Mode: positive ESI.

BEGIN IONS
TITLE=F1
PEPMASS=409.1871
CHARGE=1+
144.081 2
146.060 16 C9H8NO+
159.092 3
188.071 100 C11H10NO2+
189.074 13
205.098 35 C11H13N2O2+
206.101 5
END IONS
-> Composition C22H25N4O4+; not identified further. Class: Indoles and derivatives. Estimated probability 0.99. Observed at 66 s.
Ranked candidates for C11H12N2O2 [2M+H]+: Tryptophan, NC(Cc1c[nH]c2ccccc12)C(=O)O 0.30; something else 0.70

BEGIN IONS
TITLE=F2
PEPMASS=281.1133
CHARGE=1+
88.039 39 C3H6NO2+
120.081 100 C8H10N+ phenylalanine immonium
121.084 9
130.066 6 C9H8N+
131.049 6 C9H7O+
166.086 90 C9H12NO2+
167.090 8
175.087 32 C10H11N2O+
200.071 33 C12H10NO2+ (loss of CH7NO3)
217.097 6 C12H13N2O2+ (loss of CH2O2 + H2O)
221.092 17 C11H13N2O3+ (loss of C2H4O2)
235.108 29 C12H15N2O3+ (loss of CH2O2)
246.076 19 C13H12NO4+ (loss of H2O + NH3)
281.114 10 precursor
END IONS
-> Asp-Phe, C13H16N2O5, [M+H]+, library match (level 2). SMILES NC(CC(=O)O)C(O)=NC(Cc1ccccc1)C(=O)O Stereochemistry is not determined. Observed at 68 s.

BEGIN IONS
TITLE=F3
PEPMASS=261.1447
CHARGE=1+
84.045 32 C4H6NO+
86.060 2 C4H8NO+
86.097 100 C5H12N+
87.100 6
130.050 14 C5H8NO3+
132.102 65 C6H14NO2+
133.105 4
142.050 3 C6H8NO3+
167.082 3
169.086 2 C9H13O3+ (loss of C2H8N2O2)
198.113 15 C10H16NO3+ (loss of CH5NO2)
213.087 2
244.118 13 C11H18NO5+ (loss of NH3)
261.145 16 precursor
END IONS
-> Putatively gamma-Glutamylleucine (C11H20N2O5, [M+H]+): CC(C)CC(NC(=O)CCC(N)C(=O)O)C(=O)O A positional isomer or stereoisomer could give the same spectrum. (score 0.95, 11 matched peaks). Observed at 72 s.

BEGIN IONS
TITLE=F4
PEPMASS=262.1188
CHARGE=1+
86.097 31
130.065 15 C9H8N+
132.081 15 C9H10N+
144.081 43 C10H10N+
145.084 5
150.059 6
157.076 5
159.092 50 C10H11N2+
160.095 6
170.060 18 C11H8NO+ (loss of C2H8N2O2)
175.087 11
203.082 34 C11H11N2O2+ (loss of C2H5NO)
245.092 100 C13H13N2O3+ (loss of NH3)
246.096 13
END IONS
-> C13H15N3O3, [M+H]+: Trp-gly or an isomer (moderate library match). NC(Cc1c[nH]c2ccccc12)C(=O)NCC(=O)O. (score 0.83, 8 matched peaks). Observed at 76 s.

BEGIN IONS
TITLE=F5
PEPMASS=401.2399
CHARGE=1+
70.065 49 C4H8N+
72.081 2
74.060 2
86.097 4 C5H12N+
101.071 4 C4H9N2O+
187.108 100 C8H15N2O3+
187.145 20 C9H19N2O2+
188.112 11
188.148 2
215.139 3
END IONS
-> C18H33N4O6+; most likely C18H32N4O6 as [M+H]+. No structure assigned. Class: Polypeptides. Estimated probability 1.00. Observed at 83 s.
Ranked candidates for C18H32N4O6 [M+H]+: CCC(C)C(NC(=O)C(N)C(C)O)C(=O)N1CCCC1C(=O)NC(C)C(=O)O (in silico) 0.08; CC(C)CC(NC(=O)C(N)C(C)O)C(=O)N1CCCC1C(=O)NC(C)C(=O)O (in silico) 0.06; something else 0.86

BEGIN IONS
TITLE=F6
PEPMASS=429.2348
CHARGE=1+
70.065 56 C4H8N+
72.081 12 C4H10N+
90.977 5
158.964 4
169.098 5 C8H13N2O2+
169.133 4
185.092 5 C8H13N2O3+
187.108 6 C8H15N2O3+
215.139 100 C10H19N2O3+
216.143 9
320.008 3
356.323 4
358.438 4
417.993 4
END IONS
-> C19H33N4O7+; most likely C19H32N4O7 as [M+H]+. No structure assigned. Class: Polypeptides. Estimated probability 0.97. Observed at 93 s.
Ranked candidates for C19H32N4O7 [M+H]+: CC(C)C(N)C(=O)NC(CC(=O)O)C(=O)N1CCCC1C(=O)NC(C(=O)O)C(C)C (in silico) 0.22; something else 0.78

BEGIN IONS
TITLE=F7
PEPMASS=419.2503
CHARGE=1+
72.081 16 C4H10N+
86.097 100 C5H12N+
87.055 4 C3H7N2O+
87.100 8
90.977 10
114.091 6 C6H12NO+
131.960 5
159.113 72 C7H15N2O2+
186.124 5 C8H16N3O2+
187.108 39 C8H15N2O3+
188.111 6
215.139 14 C10H19N2O3+
220.934 5
233.150 27 C10H21N2O4+
END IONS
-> C18H35N4O7+; most likely C18H34N4O7 as [M+H]+. No structure assigned. Estimated probability 0.98. Observed at 97 s.

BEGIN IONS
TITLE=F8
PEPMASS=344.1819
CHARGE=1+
56.050 5 C3H6N+
72.081 5 C4H10N+
74.060 32 C3H8NO+
84.044 13 C4H6NO+
86.097 43 C5H12N+
87.100 4
89.060 13 C4H9O2+
102.055 28 C4H8NO2+
120.066 100 C4H10NO3+
121.069 5
129.066 14 C5H9N2O2+
133.086 9 C6H13O3+
197.129 47 C10H17N2O2+
326.171 7 C15H24N3O5+ (loss of H2O)
END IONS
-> Composition C15H26N3O6+; not identified further. Estimated probability 1.00. Observed at 110 s.

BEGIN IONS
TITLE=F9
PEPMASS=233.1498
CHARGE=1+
60.045 31 C2H6NO+
70.029 5 C3H4NO+
84.960 2
86.097 60 C5H12N+
87.055 4
87.100 3
104.071 3
146.118 100 C7H16NO2+ (loss of C3H5NO2)
147.121 7
173.129 47 C8H17N2O2+ (loss of C2H4O2)
174.132 3
201.124 3
215.139 3
233.150 11 precursor
END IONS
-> Composition C10H21N2O4+; not identified further. Estimated probability 1.00. Observed at 115 s.

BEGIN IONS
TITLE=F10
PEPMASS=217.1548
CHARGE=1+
62.060 17 C2H8NO+
70.065 5 C4H8N+
83.086 8 C6H11+
86.097 20 C5H12N+
110.097 5 C7H12N+
111.081 7 C7H11O+
128.951 4
144.081 13
146.118 18 C7H16NO2+ (loss of C3H5NO)
157.134 5 C8H17N2O+ (loss of C2H4O2)
182.118 86 C10H16NO2+ (loss of H2O + NH3)
194.974 5
200.129 100 C10H18NO3+ (loss of NH3)
201.132 8
END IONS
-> C10H21N2O3+; most likely C10H20N2O3 as [M+H]+. No structure assigned. Estimated probability 0.81. Observed at 121 s.

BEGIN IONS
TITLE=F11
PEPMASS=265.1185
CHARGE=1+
55.055 5 C4H7+
72.081 100 C4H10N+
73.084 4
83.061 3
84.045 11 C4H6NO+
91.054 7 C7H7+ benzyl/tropylium
101.071 2
120.081 8 C8H10N+
129.066 8 C5H9N2O2+
130.050 65 C5H8NO3+
131.054 3
136.076 11 C8H10NO+
147.077 9 C5H11N2O3+
166.086 14 C9H12NO2+ (loss of C4H5NO2)
END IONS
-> C13H16N2O4, seen as [M+H]+; assigned to Phenylacetylglutamine, NC(=O)CCC(NC(=O)Cc1ccccc1)C(=O)O. Class: Carboxylic acids and derivatives. Estimated probability 0.96. Observed at 124 s.
Ranked candidates for C13H16N2O4 [M+H]+: Phenylacetylglutamine, NC(=O)CCC(NC(=O)Cc1ccccc1)C(=O)O 0.96; something else 0.04

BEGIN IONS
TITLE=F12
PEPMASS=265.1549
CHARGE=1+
55.055 5 C4H7+
72.081 100 C4H10N+
73.084 5
84.045 10
91.054 7
120.081 11 C8H10N+
121.084 3
129.066 9
130.050 51
131.054 3
136.076 9
147.077 7
166.087 14 C9H12NO2+ (loss of C5H9NO)
265.155 4 precursor
END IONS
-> Tentative: Valylphenylalanine (C14H20N2O3, [M+H]+), CC(C)C(N)C(=O)NC(Cc1ccccc1)C(=O)O, or a close isomer. (Carboxylic acids and derivatives). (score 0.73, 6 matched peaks). Observed at 125 s.

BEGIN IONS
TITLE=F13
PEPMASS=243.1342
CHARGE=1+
69.070 7 C5H9+
84.045 80 C4H6NO+
85.048 3
86.097 100 C5H12N+
87.100 5
129.066 42 C5H9N2O2+
130.069 2
132.102 48 C6H14NO2+
133.105 3
169.134 5 C9H17N2O+ (loss of C2H2O3)
197.129 85 C10H17N2O2+ (loss of CH2O2)
198.132 10
225.123 2 C11H17N2O3+ (loss of H2O)
243.134 11 precursor
END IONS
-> Level 3: related to the [M+H]+ ion of Pyroglutamylvaline, CC(C)C(NC(=O)C1CCC(=O)N1)C(=O)O, with +CH2 (+14.0157 Da). That gives C11H18N2O4 ([M+H]+). Likely change: one more CH2 (methylated form or homolog). The scaffold is a hypothesis. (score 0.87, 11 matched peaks). Observed at 131 s.

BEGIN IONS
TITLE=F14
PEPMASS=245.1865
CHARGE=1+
69.070 4 C5H9+
72.081 11 C4H10N+
86.097 100 C5H12N+
87.100 6
124.087 3
132.102 26 C6H14NO2+
183.102 2
185.165 3 C10H21N2O+ (loss of C2H4O2)
245.186 5 precursor
END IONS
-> Neutral formula C12H24N2O3 ([M+H]+); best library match H-Leu-Ile-OH, SMILES CCC(C)C(NC(=O)C(N)CC(C)C)C(=O)O. A positional isomer or stereoisomer could give the same spectrum. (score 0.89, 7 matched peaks). Observed at 150 s.

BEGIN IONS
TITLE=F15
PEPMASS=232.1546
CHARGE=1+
62.060 23 C2H8NO+
72.081 3
86.097 2
97.101 4 C7H13+
107.086 2
124.112 5 C8H14N+
125.096 4 C8H13O+
196.134 55 C11H18NO2+ (loss of 2 H2O)
197.137 6
208.955 2
214.144 100 C11H20NO3+ (loss of H2O)
215.128 3
215.147 13
232.154 5 precursor
END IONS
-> Composition C11H22NO4+; not identified further. Estimated probability 1.00. Observed at 152 s.

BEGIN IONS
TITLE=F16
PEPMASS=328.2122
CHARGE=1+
55.055 6 C4H7+
57.034 8 C3H5O+
60.081 18 C3H10N+
67.055 20 C5H7+
79.054 8 C6H7+
81.070 9 C6H9+
85.029 46 C4H5O2+
97.101 17 C7H13+
107.086 23 C8H11+
125.096 36 C8H13O+
144.102 6 C7H14NO2+
149.096 6 C10H13O+
167.107 8 C10H15O2+
328.212 100 precursor
END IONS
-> Lipid: CAR 10:2;O (C17H29NO5, [M+H]+). The places of the oxygens and of any double bond are not determined. Observed at 183 s.

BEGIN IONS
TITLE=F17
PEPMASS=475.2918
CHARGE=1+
70.065 70 C4H8N+
71.069 3
72.081 11 C4H10N+
120.081 19 C8H10N+
219.149 10 C13H19N2O+
229.155 100 C11H21N2O3+
230.158 11
247.144 3
END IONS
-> Composition C25H39N4O5+; not identified further. Class: Polypeptides. Estimated probability 1.00. Observed at 183 s.

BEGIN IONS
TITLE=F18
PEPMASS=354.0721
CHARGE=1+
85.028 5
108.044 7 C6H6NO+
110.060 70 C6H8NO+
111.063 5
126.055 62 C6H8NO2+
133.102 6
138.055 99 C7H8NO2+
139.059 8
156.066 25
170.027 76 C7H8NO2S+
171.031 6
185.052 27 C8H7F2N2O+
321.092 13 C15H13F2N3O3+•
354.072 100 precursor
END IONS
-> C15H13F2N3O3S, [M+H]+: 4'-O-Demethyl pantoprazole sulfide or an isomer (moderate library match). COc1c(CSc2nc3ccc(OC(F)F)cc3[nH]2)[nH]ccc1=O. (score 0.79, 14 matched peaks). Observed at 206 s.

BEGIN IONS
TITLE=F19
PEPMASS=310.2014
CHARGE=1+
60.081 7 C3H10N+
67.055 3
79.054 5 C6H7+
85.029 100 C4H5O2+
86.032 4
93.070 5 C7H9+
109.101 5 C8H13+
121.101 7 C9H13+
132.012 3
149.097 4 C10H13O+
156.012 6
156.077 6
251.128 9 C14H19O4+ (loss of C3H9N)
310.201 26 precursor
END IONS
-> CAR 10:3, C17H27NO4, [M+H]+; acylcarnitine by its class-specific fragments. Double-bond position and branching are not determined. Observed at 211 s.

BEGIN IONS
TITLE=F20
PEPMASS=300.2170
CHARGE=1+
60.081 6 C3H10N+
69.070 5 C5H9+
85.029 100 C4H5O2+
86.032 2
86.096 2
89.060 16
99.044 3
133.086 7
139.112 11 C9H15O+
157.122 6 C9H17O2+
241.143 16 C13H21O4+ (loss of C3H9N)
283.175 6
300.217 32 precursor
END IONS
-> Lipid: CAR 9:1 (C16H29NO4, [M+H]+). The chain is known only by its carbons and double bonds. Observed at 213 s.

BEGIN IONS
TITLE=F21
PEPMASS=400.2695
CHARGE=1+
60.081 19 C3H10N+
69.070 11 C5H9+
81.070 17 C6H9+
85.028 34 C4H5O2+
93.070 9 C7H9+
95.086 18 C7H11+
105.070 7 C8H9+
119.086 12 C9H11+
133.101 7 C10H13+
135.117 14 C10H15+
144.102 14 C7H14NO2+
161.133 17 C12H17+
197.154 7 C12H21O2+
400.270 100 precursor
END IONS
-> CAR 14:2;O2, C21H37NO6, [M+H]+; acylcarnitine by its class-specific fragments. Observed at 214 s.

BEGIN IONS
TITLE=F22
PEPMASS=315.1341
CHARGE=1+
60.081 6 C3H10N+
85.029 100 C4H5O2+
85.065 7 C5H9O+
86.032 5
153.128 6
157.050 5 C7H9O4+
186.092 18 C12H12NO+
243.113 32 C14H15N2O2+ (loss of C3H4O2)
246.112 6 C14H16NO3+ (loss of C3H3NO)
255.159 14
269.129 10 C16H17N2O2+ (loss of CH2O2)
287.139 13 C16H19N2O3+ (loss of CO)
297.123 8 C17H17N2O3+ (loss of H2O)
315.134 55 precursor
END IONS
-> Composition C17H19N2O4+; not identified further. Estimated probability 0.96. Observed at 222 s.

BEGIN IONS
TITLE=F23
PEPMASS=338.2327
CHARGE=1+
60.081 7 C3H10N+
79.054 6 C6H7+
85.029 100 C4H5O2+
86.032 4
93.070 5 C7H9+
107.086 3
144.102 3
149.133 15 C11H17+
157.050 3
159.117 3
177.128 4
279.159 19 C16H23O4+ (loss of C3H9N)
280.163 4
338.233 57 precursor
END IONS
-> [M+H]+ of CAR 12:3, C19H31NO4 (rule-based lipid annotation). Observed at 224 s.

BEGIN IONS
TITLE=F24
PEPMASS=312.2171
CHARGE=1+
60.081 7 C3H10N+
67.055 3
69.070 3
81.070 7 C6H9+
85.029 100 C4H5O2+
95.049 3
123.117 8 C9H15+
144.102 3
151.112 10 C10H15O+
169.123 14 C10H17O2+
253.144 28 C14H21O4+ (loss of C3H9N)
254.147 5
255.159 3
312.217 27 precursor
END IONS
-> Fragments are those of a acylcarnitine. Mass fits CAR 10:2, C17H29NO4, as [M+H]+. Double-bond position and branching are not determined. Observed at 229 s.

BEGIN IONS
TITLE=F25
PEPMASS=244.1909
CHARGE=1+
81.070 11 C6H9+
83.086 7 C6H11+
95.086 6 C7H11+
97.101 6 C7H13+
107.086 8 C8H11+
163.148 13 C12H19+ (loss of CH7NO3)
173.133 5 C13H17+ (loss of H9NO3)
180.175 30 C12H22N+ (loss of CH2O2 + H2O)
181.159 5 C12H21O+ (loss of CH5NO2)
198.186 6 C12H24NO+ (loss of CH2O2)
208.170 13 C13H22NO+ (loss of 2 H2O)
226.180 100 C13H24NO2+ (loss of H2O)
226.217 7
227.184 13
END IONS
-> C13H26NO3+; most likely C13H25NO3 as [M+H]+. No structure assigned. Class: Fatty Acyls. Estimated probability 0.97. Observed at 230 s.
Ranked candidates for C13H25NO3 [M+H]+: 13-amino-13-oxotridecanoic acid, NC(=O)CCCCCCCCCCCC(=O)O (in silico) 0.21; something else 0.79

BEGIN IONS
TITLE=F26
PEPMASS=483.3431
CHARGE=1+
76.040 22 C2H6NO2+
158.081 17 C7H12NO3+
209.133 17 C16H17+
213.164 13 C16H21+
227.143 18 C16H19O+
227.180 10 C17H23+
319.242 29 C24H31+
337.253 55 C24H33O+
338.256 15
412.285 100 C26H38NO3+ (loss of H9NO3)
413.288 30
430.295 41 C26H40NO4+ (loss of 2 H2O + NH3)
431.298 12
448.306 11
END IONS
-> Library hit: glycocholic acid; C26H43NO6; [M+NH4]+; CC(CCC(O)=NCC(=O)O)C1CCC2C3C(O)CC4CC(O)CCC4(C)C3CC(O)C12C. Observed at 236 s.

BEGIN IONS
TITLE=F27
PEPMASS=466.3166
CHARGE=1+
76.040 52 C2H6NO2+
158.081 31 C7H12NO3+
199.149 16 C15H19+
209.133 34 C16H17+
211.149 16 C16H19+
213.164 23 C16H21+
227.143 26 C16H19O+
319.243 40 C24H31+
320.245 17
337.253 92 C24H33O+
338.256 19
412.285 100 C26H38NO3+ (loss of 3 H2O)
413.288 34
430.297 23 C26H40NO4+ (loss of 2 H2O)
END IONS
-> Level 3: C26H43NO6 | [M+H]+ | glycocholic acid or isomer | CC(CCC(O)=NCC(=O)O)C1CCC2C3C(O)CC4CC(O)CCC4(C)C3CC(O)C12C. (Lipids and lipid-like molecules / Steroids and steroid derivatives). Observed at 239 s.

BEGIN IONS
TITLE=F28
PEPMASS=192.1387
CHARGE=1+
72.045 2
100.076 6 C5H10NO+ (loss of C7H8)
107.960 9
110.009 3
119.049 100 C8H7O+ (loss of C4H11N)
120.053 9
128.020 13
151.950 4
192.139 84 precursor
END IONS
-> Composition C12H18NO+; not identified further. Estimated probability 1.00. Observed at 240 s.

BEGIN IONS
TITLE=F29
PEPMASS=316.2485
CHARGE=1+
60.081 12 C3H10N+
85.029 100 C4H5O2+
86.032 4
144.102 2 C7H14NO2+
155.143 4 C10H19O+
257.175 9 C14H25O4+ (loss of C3H9N)
316.249 43 precursor
END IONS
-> [M+H]+ of CAR 10:0, C17H33NO4; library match, given at the level the spectrum supports. Belongs to acylcarnitine. Observed at 242 s.

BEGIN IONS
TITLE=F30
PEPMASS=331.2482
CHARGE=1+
71.086 26 C5H11+
81.070 25 C6H9+
85.101 27 C6H13+
93.070 25 C7H9+
95.086 51 C7H11+
97.065 29 C6H9O+
109.102 21 C8H13+
113.096 36 C7H13O+
121.101 26 C9H13+
123.081 20 C8H11O+
139.112 33 C9H15O+
277.216 54 C18H29O2+ (loss of 3 H2O)
295.227 100 C18H31O3+ (loss of 2 H2O)
296.230 21
END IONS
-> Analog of FA 18:1;O2; mass difference +15.9949, +O. Formula C18H34O5, [M+H]+. Treat the relationship as a lead only. Observed at 246 s.

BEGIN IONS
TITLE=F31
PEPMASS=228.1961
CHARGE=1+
55.055 20 C4H7+
67.055 30 C5H7+
69.070 22 C5H9+
81.070 48 C6H9+
83.086 38 C6H11+
93.070 14 C7H9+
95.086 100 C7H11+
97.101 29 C7H13+
109.101 62 C8H13+
119.086 19 C9H11+
133.102 26 C10H13+ (loss of C3H13NO2)
175.148 67 C13H19+ (loss of 2 H2O + NH3)
193.159 25 C13H21O+ (loss of H2O + NH3)
228.196 15 precursor
END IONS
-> Composition C13H26NO2+; not identified further. Estimated probability 1.00. Observed at 248 s.

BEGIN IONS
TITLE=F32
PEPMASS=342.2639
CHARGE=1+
60.081 12 C3H10N+
83.086 4 C6H11+
85.029 100 C4H5O2+
86.032 3
89.060 6
90.977 6
133.086 5
144.102 4
163.148 3
181.159 4 C12H21O+
240.232 9 C15H30NO+
283.191 15 C16H27O4+ (loss of C3H9N)
284.195 4
342.264 48 precursor
END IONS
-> Lipid: CAR 12:1 (C19H35NO4, [M+H]+). Double-bond position and branching are not determined. Observed at 257 s.

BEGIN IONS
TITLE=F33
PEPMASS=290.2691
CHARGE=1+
56.050 4 C3H6N+
57.070 3 C4H9+
58.066 4 C3H8N+
71.086 2 C5H11+
74.060 7 C3H8NO+
86.060 2 C4H8NO+
88.076 5 C4H10NO+
90.977 1
118.086 3 C5H12NO2+
122.081 8 C4H12NO3+
242.248 29 C15H32NO+ (loss of CH4O2)
243.251 6
272.259 2 C16H34NO2+ (loss of H2O)
290.269 100 precursor
END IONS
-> C16H36NO3+; most likely C16H35NO3 as [M+H]+. No structure assigned. Estimated probability 0.90. Observed at 258 s.
Ranked candidates for C16H35NO3 [M+H]+: N,N-bis(2-hydroxyethyl)dodecan-1-amine oxide, CCCCCCCCCCCC[N+]([O-])(CCO)CCO 0.49; something else 0.51

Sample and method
Source: Homo sapiens
MS platform: Q Exactive
Preparation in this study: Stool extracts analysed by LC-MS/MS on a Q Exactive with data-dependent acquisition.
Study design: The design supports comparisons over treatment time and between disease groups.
Clinical group: Crohn's disease
Time: week 0
Material: feces
Project: Untargeted Metabolomics Samples UCSD
Keywords: untargeted metabolomics, LCMS
Repository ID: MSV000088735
